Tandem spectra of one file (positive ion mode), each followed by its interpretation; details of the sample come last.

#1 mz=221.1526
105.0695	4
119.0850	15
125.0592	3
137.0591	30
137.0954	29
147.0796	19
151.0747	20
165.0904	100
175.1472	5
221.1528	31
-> Composition C14H21O2+; not identified further. RT 10.2 min.
Peaks: m/z 119.0850 C9H11+ | m/z 137.0591 C8H9O2+ | m/z 137.0954 C9H13O+ | m/z 147.0796 C10H11O+ | m/z 151.0747 C9H11O2+ | m/z 165.0904 C10H13O2+ | m/z 175.1472 C13H19+ | m/z 221.1528 C14H21O2+ (precursor)

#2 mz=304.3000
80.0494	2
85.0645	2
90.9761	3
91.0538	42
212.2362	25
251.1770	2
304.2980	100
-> [M]+ of C21H38N: Benzododecinium, CCCCCCCCCCCC[N+](C)(C)Cc1ccccc1, or an isomer much like it. Class: Benzene and substituted derivatives. RT 10.2 min.
Possible structures for C21H38N [M]+ (probability): Benzododecinium, CCCCCCCCCCCC[N+](C)(C)Cc1ccccc1 0.97 | not listed 0.03
Peaks: m/z 80.0494 C5H6N+ | m/z 91.0538 C7H7+ | m/z 212.2362 C14H30N+ | m/z 304.2980 C21H38N+ (precursor)

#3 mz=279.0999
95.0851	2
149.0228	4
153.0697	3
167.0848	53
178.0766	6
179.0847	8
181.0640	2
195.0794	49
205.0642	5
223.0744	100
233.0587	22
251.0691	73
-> Composition C18H15O3+; not identified further. RT 10.2 min.
Peaks: m/z 149.0228 C8H5O3+ | m/z 167.0848 C13H11+ | m/z 179.0847 C14H11+ | m/z 195.0794 C14H11O+ | m/z 205.0642 C15H9O+ | m/z 223.0744 C15H11O2+ | m/z 233.0587 C16H9O2+ | m/z 251.0691 C16H11O3+

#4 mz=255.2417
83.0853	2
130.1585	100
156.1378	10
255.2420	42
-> Ion C15H31N2O+, likely [M+H]+ of C15H30N2O; structure open. Class: Organic carbonic acids and derivatives. RT 10.3 min.
Possible structures for C15H30N2O [M+H]+ (probability): 1,1-dibutyl-3-cyclohexylurea, CCCCN(CCCC)C(=O)NC1CCCCC1 0.25 | 3-cyclohexyl-1,1-bis(2-methylpropyl)urea, CC(C)CN(CC(C)C)C(=O)NC1CCCCC1 0.17 | not listed 0.58
Peaks: m/z 130.1585 C8H20N+ | m/z 156.1378 C9H18NO+ | m/z 255.2420 C15H31N2O+ (precursor)

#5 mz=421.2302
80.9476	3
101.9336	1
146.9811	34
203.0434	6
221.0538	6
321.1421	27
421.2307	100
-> Ion C18H39NaO7P+, likely [M+Na]+ of C18H39O7P; structure open. Class: Organic phosphoric acids and derivatives. RT 10.4 min.
Possible structures for C18H39O7P [M+Na]+ (probability): Tri(butoxyethyl)phosphate, CCCCOCCOP(=O)(OCCOCCCC)OCCOCCCC 0.17 | not listed 0.83
Peaks: m/z 146.9811 C2H5NaO4P+ | m/z 203.0434 C6H13NaO4P+ | m/z 221.0538 C6H15NaO5P+ | m/z 321.1421 C12H27NaO6P+ | m/z 421.2307 C18H39NaO7P+ (precursor)

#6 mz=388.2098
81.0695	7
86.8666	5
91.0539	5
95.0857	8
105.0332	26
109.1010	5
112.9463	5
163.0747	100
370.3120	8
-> Composition C22H30NO5+; not identified further. RT 10.4 min.
Peaks: m/z 81.0695 C6H9+ | m/z 91.0539 C7H7+ | m/z 95.0857 C7H11+ | m/z 105.0332 C7H5O+ | m/z 109.1010 C8H13+ | m/z 163.0747 C10H11O2+

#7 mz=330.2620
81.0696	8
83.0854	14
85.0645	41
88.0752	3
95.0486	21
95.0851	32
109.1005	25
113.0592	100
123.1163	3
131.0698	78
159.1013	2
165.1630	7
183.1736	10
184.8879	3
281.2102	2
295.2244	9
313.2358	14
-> Composition C18H36NO4+; not identified further. RT 10.5 min.
Peaks: m/z 81.0696 C6H9+ | m/z 83.0854 C6H11+ | m/z 85.0645 C5H9O+ | m/z 95.0486 C6H7O+ | m/z 95.0851 C7H11+ | m/z 109.1005 C8H13+ | m/z 113.0592 C6H9O2+ | m/z 131.0698 C6H11O3+ | m/z 165.1630 C12H21+ | m/z 183.1736 C12H23O+ | m/z 313.2358 C18H33O4+

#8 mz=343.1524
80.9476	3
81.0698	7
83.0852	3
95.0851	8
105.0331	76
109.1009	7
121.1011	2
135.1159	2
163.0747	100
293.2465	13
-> Composition C20H23O5+; not identified further. Class: Benzene and substituted derivatives. RT 10.5 min.
Peaks: m/z 81.0698 C6H9+ | m/z 95.0851 C7H11+ | m/z 105.0331 C7H5O+ | m/z 109.1009 C8H13+ | m/z 163.0747 C10H11O2+

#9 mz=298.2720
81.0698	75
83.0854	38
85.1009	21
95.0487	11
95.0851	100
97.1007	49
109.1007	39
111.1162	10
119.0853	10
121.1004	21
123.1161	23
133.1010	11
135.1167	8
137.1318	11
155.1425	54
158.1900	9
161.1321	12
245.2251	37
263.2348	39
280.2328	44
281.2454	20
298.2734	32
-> Composition C18H36NO2+; not identified further. Class: Fatty Acyls. RT 10.5 min.
Peaks: m/z 81.0698 C6H9+ | m/z 83.0854 C6H11+ | m/z 85.1009 C6H13+ | m/z 95.0487 C6H7O+ | m/z 95.0851 C7H11+ | m/z 97.1007 C7H13+ | m/z 109.1007 C8H13+ | m/z 111.1162 C8H15+ | m/z 119.0853 C9H11+ | m/z 121.1004 C9H13+ | m/z 123.1161 C9H15+ | m/z 133.1010 C10H13+ | m/z 135.1167 C10H15+ | m/z 137.1318 C10H17+ | m/z 155.1425 C10H19O+ | m/z 158.1900 C10H24N+ | m/z 161.1321 C12H17+ | m/z 245.2251 C18H29+ | m/z 281.2454 C18H33O2+ | m/z 298.2734 C18H36NO2+ (precursor)

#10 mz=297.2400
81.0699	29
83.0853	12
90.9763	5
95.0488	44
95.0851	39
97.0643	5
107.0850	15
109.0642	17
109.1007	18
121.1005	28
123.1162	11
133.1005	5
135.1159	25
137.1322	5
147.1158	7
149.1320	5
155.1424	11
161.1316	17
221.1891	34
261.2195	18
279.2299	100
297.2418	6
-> Composition C18H33O3+; not identified further. RT 10.5 min.
Peaks: m/z 81.0699 C6H9+ | m/z 83.0853 C6H11+ | m/z 95.0488 C6H7O+ | m/z 95.0851 C7H11+ | m/z 97.0643 C6H9O+ | m/z 107.0850 C8H11+ | m/z 109.0642 C7H9O+ | m/z 109.1007 C8H13+ | m/z 121.1005 C9H13+ | m/z 123.1162 C9H15+ | m/z 133.1005 C10H13+ | m/z 135.1159 C10H15+ | m/z 137.1322 C10H17+ | m/z 147.1158 C11H15+ | m/z 149.1320 C11H17+ | m/z 155.1424 C10H19O+ | m/z 161.1316 C12H17+ | m/z 221.1891 C15H25O+ | m/z 261.2195 C18H29O+ | m/z 279.2299 C18H31O2+ | m/z 297.2418 C18H33O3+ (precursor)

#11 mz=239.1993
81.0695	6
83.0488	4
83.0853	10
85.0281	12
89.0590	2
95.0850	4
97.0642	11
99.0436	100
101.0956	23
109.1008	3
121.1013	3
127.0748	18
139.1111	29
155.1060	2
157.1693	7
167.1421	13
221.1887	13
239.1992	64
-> Composition C15H27O2+; not identified further. RT 10.6 min.
Peaks: m/z 81.0695 C6H9+ | m/z 83.0853 C6H11+ | m/z 85.0281 C4H5O2+ | m/z 97.0642 C6H9O+ | m/z 99.0436 C5H7O2+ | m/z 101.0956 C6H13O+ | m/z 127.0748 C7H11O2+ | m/z 139.1111 C9H15O+ | m/z 167.1421 C11H19O+ | m/z 221.1887 C15H25O+ | m/z 239.1992 C15H27O2+ (precursor)

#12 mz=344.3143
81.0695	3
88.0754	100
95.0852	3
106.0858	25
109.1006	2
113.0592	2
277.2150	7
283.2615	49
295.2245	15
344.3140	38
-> Ion C20H42NO3+, likely [M+H]+ of C20H41NO3; structure open. Class: Fatty Acyls. RT 10.6 min.
Possible structures for C20H41NO3 [M+H]+ (probability): N,N-bis(2-hydroxyethyl)hexadecanamide, CCCCCCCCCCCCCCCC(=O)N(CCO)CCO 0.45 | 2-(2-hydroxyethylamino)ethyl hexadecanoate, CCCCCCCCCCCCCCCC(=O)OCCNCCO (in silico) 0.05 | not listed 0.50
Peaks: m/z 88.0754 C4H10NO+ | m/z 106.0858 C4H12NO2+ | m/z 283.2615 C18H35O2+ | m/z 344.3140 C20H42NO3+ (precursor)

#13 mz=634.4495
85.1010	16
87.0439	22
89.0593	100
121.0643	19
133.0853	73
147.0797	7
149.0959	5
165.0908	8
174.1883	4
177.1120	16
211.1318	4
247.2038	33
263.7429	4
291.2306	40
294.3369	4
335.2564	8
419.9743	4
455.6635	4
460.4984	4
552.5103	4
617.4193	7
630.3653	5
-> [M+NH4]+ of C33H60O10. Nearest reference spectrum Nonoxynol-9, CCCCCCCCCc1ccc(OCCOCCOCCOCCOCCOCCOCCOCCOCCO)cc1; the fit is partial, so an isomer is as likely. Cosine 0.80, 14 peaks. RT 10.6 min.
Peaks: m/z 85.1010 C6H13+ | m/z 87.0439 C4H7O2+ | m/z 89.0593 C4H9O2+ | m/z 121.0643 C8H9O+ | m/z 133.0853 C6H13O3+ | m/z 147.0797 C10H11O+ | m/z 149.0959 C10H13O+ | m/z 165.0908 C10H13O2+ | m/z 177.1120 C8H17O4+ | m/z 211.1318 C12H19O3+ | m/z 247.2038 C17H27O+ | m/z 291.2306 C19H31O2+ | m/z 335.2564 C21H35O3+

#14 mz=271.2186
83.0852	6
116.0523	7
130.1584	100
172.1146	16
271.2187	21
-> Ion C15H31N2S+, likely [M+H]+ of C15H30N2S; structure open. Class: Thioureas. RT 10.7 min.
Possible structures for C15H30N2S [M+H]+ (probability): 1,1-dibutyl-3-cyclohexylthiourea, CCCCN(CCCC)C(=S)NC1CCCCC1 0.36 | 3-cyclohexyl-1,1-bis(2-methylpropyl)thiourea, CC(C)CN(CC(C)C)C(=S)NC1CCCCC1 0.15 | not listed 0.49
Peaks: m/z 83.0852 C6H11+ | m/z 116.0523 C5H10NS+ | m/z 130.1584 C8H20N+ | m/z 172.1146 C9H18NS+ | m/z 271.2187 C15H31N2S+ (precursor)

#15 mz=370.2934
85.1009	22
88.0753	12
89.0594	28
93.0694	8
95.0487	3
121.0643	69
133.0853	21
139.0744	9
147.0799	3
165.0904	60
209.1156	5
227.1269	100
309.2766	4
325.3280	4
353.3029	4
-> Ion C21H40NO4+, likely [M+NH4]+ of C21H36O4; structure open. Class: Phenol ethers. RT 10.7 min.
Possible structures for C21H36O4 [M+NH4]+ (probability): CCCCCCC(C)(C)c1ccc(OCCOCCOCCO)cc1 0.29 | not listed 0.71
Peaks: m/z 85.1009 C6H13+ | m/z 93.0694 C7H9+ | m/z 121.0643 C8H9O+ | m/z 139.0744 C8H11O2+ | m/z 165.0904 C10H13O2+ | m/z 227.1269 C12H19O4+

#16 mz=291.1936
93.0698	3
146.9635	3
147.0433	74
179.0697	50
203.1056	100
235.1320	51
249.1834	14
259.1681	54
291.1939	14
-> Composition C18H27O3+; not identified further. RT 10.7 min.
Peaks: m/z 147.0433 C9H7O2+ | m/z 179.0697 C10H11O3+ | m/z 203.1056 C13H15O2+ | m/z 235.1320 C14H19O3+ | m/z 249.1834 C16H25O2+ | m/z 259.1681 C17H23O2+ | m/z 291.1939 C18H27O3+ (precursor)

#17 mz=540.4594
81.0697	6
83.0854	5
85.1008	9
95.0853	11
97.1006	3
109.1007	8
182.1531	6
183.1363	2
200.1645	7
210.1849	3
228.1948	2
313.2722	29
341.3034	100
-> The ion is best explained as C32H62NO5+. RT 10.8 min.
Peaks: m/z 81.0697 C6H9+ | m/z 83.0854 C6H11+ | m/z 85.1008 C6H13+ | m/z 95.0853 C7H11+ | m/z 109.1007 C8H13+ | m/z 182.1531 C11H20NO+ | m/z 200.1645 C11H22NO2+ | m/z 313.2722 C19H37O3+ | m/z 341.3034 C21H41O3+

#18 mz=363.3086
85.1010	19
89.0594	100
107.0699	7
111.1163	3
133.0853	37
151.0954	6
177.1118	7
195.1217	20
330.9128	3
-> Composition C20H43O5+; not identified further. Class: Organooxygen compounds. RT 10.9 min.
Peaks: m/z 85.1010 C6H13+ | m/z 107.0699 C4H11O3+ | m/z 151.0954 C6H15O4+ | m/z 195.1217 C8H19O5+

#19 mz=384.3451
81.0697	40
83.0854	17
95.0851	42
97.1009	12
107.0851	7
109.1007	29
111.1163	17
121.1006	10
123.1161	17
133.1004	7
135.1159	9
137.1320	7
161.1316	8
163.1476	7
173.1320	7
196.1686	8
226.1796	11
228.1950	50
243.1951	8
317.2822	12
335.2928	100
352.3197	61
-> Ion C23H46NO3+, likely [M+H]+ of C23H45NO3; structure open. RT 10.9 min.
Peaks: m/z 81.0697 C6H9+ | m/z 83.0854 C6H11+ | m/z 95.0851 C7H11+ | m/z 97.1009 C7H13+ | m/z 107.0851 C8H11+ | m/z 109.1007 C8H13+ | m/z 111.1163 C8H15+ | m/z 121.1006 C9H13+ | m/z 123.1161 C9H15+ | m/z 133.1004 C10H13+ | m/z 135.1159 C10H15+ | m/z 137.1320 C10H17+ | m/z 161.1316 C12H17+ | m/z 163.1476 C12H19+ | m/z 173.1320 C13H17+ | m/z 196.1686 C12H22NO+ | m/z 226.1796 C13H24NO2+ | m/z 228.1950 C13H26NO2+ | m/z 243.1951 C14H27O3+ | m/z 317.2822 C22H37O+ | m/z 335.2928 C22H39O2+ | m/z 352.3197 C22H42NO2+

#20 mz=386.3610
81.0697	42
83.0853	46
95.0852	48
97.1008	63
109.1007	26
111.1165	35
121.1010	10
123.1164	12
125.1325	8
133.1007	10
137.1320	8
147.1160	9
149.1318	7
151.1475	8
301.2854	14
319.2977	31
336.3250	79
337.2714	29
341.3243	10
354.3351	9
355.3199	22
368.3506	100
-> Ion C23H48NO3+, likely [M+H]+ of C23H47NO3; structure open. Class: Fatty Acyls. RT 11.0 min.
Peaks: m/z 81.0697 C6H9+ | m/z 83.0853 C6H11+ | m/z 95.0852 C7H11+ | m/z 97.1008 C7H13+ | m/z 109.1007 C8H13+ | m/z 111.1165 C8H15+ | m/z 121.1010 C9H13+ | m/z 123.1164 C9H15+ | m/z 125.1325 C9H17+ | m/z 133.1007 C10H13+ | m/z 137.1320 C10H17+ | m/z 147.1160 C11H15+ | m/z 149.1318 C11H17+ | m/z 151.1475 C11H19+ | m/z 319.2977 C22H39O+ | m/z 336.3250 C22H42NO+ | m/z 354.3351 C22H44NO2+ | m/z 355.3199 C22H43O3+ | m/z 368.3506 C23H46NO2+

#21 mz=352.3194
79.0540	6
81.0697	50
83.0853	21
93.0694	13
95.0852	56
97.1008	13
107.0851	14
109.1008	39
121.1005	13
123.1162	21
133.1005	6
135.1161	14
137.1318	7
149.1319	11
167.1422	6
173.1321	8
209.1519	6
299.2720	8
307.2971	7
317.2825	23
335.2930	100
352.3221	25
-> Composition C22H42NO2+; not identified further. RT 11.0 min.
Peaks: m/z 79.0540 C6H7+ | m/z 81.0697 C6H9+ | m/z 83.0853 C6H11+ | m/z 93.0694 C7H9+ | m/z 95.0852 C7H11+ | m/z 97.1008 C7H13+ | m/z 107.0851 C8H11+ | m/z 109.1008 C8H13+ | m/z 121.1005 C9H13+ | m/z 123.1162 C9H15+ | m/z 133.1005 C10H13+ | m/z 135.1161 C10H15+ | m/z 137.1318 C10H17+ | m/z 149.1319 C11H17+ | m/z 167.1422 C11H19O+ | m/z 173.1321 C13H17+ | m/z 209.1519 C13H21O2+ | m/z 299.2720 C22H35+ | m/z 307.2971 C21H39O+ | m/z 317.2825 C22H37O+ | m/z 335.2930 C22H39O2+ | m/z 352.3221 C22H42NO2+ (precursor)

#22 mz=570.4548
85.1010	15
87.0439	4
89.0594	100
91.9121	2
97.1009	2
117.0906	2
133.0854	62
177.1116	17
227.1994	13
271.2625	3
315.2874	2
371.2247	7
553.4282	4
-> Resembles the [M+NH4]+ spectrum of Polidocanol (CCCCCCCCCCCCOCCOCCOCCOCCOCCOCCOCCOCCOCCO, m/z 600.4681); the precursor differs by -CH2O. So [M+NH4]+ of C29H60O9. The link is tentative. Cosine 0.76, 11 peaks. RT 11.1 min.
Peaks: m/z 85.1010 C6H13+ | m/z 87.0439 C4H7O2+ | m/z 89.0594 C4H9O2+ | m/z 97.1009 C7H13+ | m/z 117.0906 C6H13O2+ | m/z 133.0854 C6H13O3+ | m/z 177.1116 C8H17O4+ | m/z 271.2625 C17H35O2+ | m/z 553.4282 C29H61O9+

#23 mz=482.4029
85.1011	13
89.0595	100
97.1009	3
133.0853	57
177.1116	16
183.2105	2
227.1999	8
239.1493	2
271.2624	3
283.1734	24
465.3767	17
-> Ion C25H56NO7+, likely [M+NH4]+ of C25H52O7; structure open. Class: Organooxygen compounds. RT 11.1 min.
Possible structures for C25H52O7 [M+NH4]+ (probability): CCCCCCCCCCCCCOCCOCCOCCOCCOCCOCCO 0.30 | CC(C)CCCCCCCCCCOCCOCCOCCOCCOCCOCCO 0.09 | not listed 0.61
Peaks: m/z 85.1011 C6H13+ | m/z 227.1999 C14H27O2+ | m/z 283.1734 C12H27O7+ | m/z 465.3767 C25H53O7+

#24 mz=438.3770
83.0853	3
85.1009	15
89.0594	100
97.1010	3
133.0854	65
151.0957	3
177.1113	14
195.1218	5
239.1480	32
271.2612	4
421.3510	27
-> Ion C23H52NO6+, likely [M+NH4]+ of C23H48O6; structure open. Class: Organooxygen compounds. RT 11.1 min.
Possible structures for C23H48O6 [M+NH4]+ (probability): 2-[2-[2-[2-(2-tridecoxyethoxy)ethoxy]ethoxy]ethoxy]ethanol, CCCCCCCCCCCCCOCCOCCOCCOCCOCCO 0.30 | not listed 0.70
Peaks: m/z 85.1009 C6H13+ | m/z 195.1218 C8H19O5+ | m/z 239.1480 C10H23O6+ | m/z 421.3510 C23H49O6+

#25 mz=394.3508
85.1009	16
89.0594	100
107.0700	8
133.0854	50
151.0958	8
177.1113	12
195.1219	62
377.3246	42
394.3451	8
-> Ion C21H48NO5+, likely [M+NH4]+ of C21H44O5; structure open. Class: Organooxygen compounds. RT 11.1 min.
Possible structures for C21H44O5 [M+NH4]+ (probability): 2-[2-[2-(2-tridecoxyethoxy)ethoxy]ethoxy]ethanol, CCCCCCCCCCCCCOCCOCCOCCOCCO 0.13 | 2-[2-[2-(2-tridecan-7-yloxyethoxy)ethoxy]ethoxy]ethanol, CCCCCCC(CCCCCC)OCCOCCOCCOCCO 0.06 | CCCCCCCCCCCC(C)OCCOCCOCCOCCO (in silico) 0.04 | not listed 0.77
Peaks: m/z 85.1009 C6H13+ | m/z 107.0700 C4H11O3+ | m/z 151.0958 C6H15O4+ | m/z 195.1219 C8H19O5+ | m/z 377.3246 C21H45O5+

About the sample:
Source given for the study: environmental samples
Mass spectrometer: Q Exactive
Setting: Amazon rain-forest soil
Extract: solid phase extraction (PPL), methanol
Material: soil dissolved organic matter
Method: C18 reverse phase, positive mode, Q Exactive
Study: Soil DOM
Repository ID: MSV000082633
